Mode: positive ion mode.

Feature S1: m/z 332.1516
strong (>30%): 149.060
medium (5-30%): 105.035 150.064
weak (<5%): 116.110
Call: C18H18O5, seen as [M+NH4]+; assigned to Diethylene glycol dibenzoate, O=C(OCCOCCOC(=O)c1ccccc1)c1ccccc1. Likely class: Benzene and substituted derivatives. (p = 0.97). tR 2.9 min.
Structure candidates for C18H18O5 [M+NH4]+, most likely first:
Diethylene glycol dibenzoate, O=C(OCCOCCOC(=O)c1ccccc1)c1ccccc1 (0.97)
something else (0.03)

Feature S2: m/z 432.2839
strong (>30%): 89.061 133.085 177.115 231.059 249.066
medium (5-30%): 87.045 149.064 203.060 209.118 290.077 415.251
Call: Ion formula C18H42NO10+; adduct and structure open. Likely class: Organooxygen compounds. (p = 0.93). tR 3.0 min.

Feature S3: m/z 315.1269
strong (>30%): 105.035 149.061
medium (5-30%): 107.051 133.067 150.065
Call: C18H18O5, seen as [M+H]+; assigned to Diethylene glycol dibenzoate, O=C(OCCOCCOC(=O)c1ccccc1)c1ccccc1. Likely class: Benzene and substituted derivatives. (p = 0.91). tR 4.0 min.
Structure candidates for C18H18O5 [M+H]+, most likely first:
Diethylene glycol dibenzoate, O=C(OCCOCCOC(=O)c1ccccc1)c1ccccc1 (0.91)
something else (0.09)

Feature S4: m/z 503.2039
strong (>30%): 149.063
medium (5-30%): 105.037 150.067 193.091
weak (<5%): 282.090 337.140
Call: Unassigned. tR 6.2 min.

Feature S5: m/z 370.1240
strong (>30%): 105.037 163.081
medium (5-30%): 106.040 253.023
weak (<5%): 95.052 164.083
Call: Level 4: C16H20FN3O4S | [M+H]+. tR 6.8 min.

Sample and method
Sample origin: Homo sapiens
Instrument: maXis
Preparation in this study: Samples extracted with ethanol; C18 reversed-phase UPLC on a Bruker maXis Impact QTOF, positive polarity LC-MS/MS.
Material: skin swab
Clinical group: healthy late preterm infant
Method: C18 RP-UPLC maXis Impact positive mode
Keywords: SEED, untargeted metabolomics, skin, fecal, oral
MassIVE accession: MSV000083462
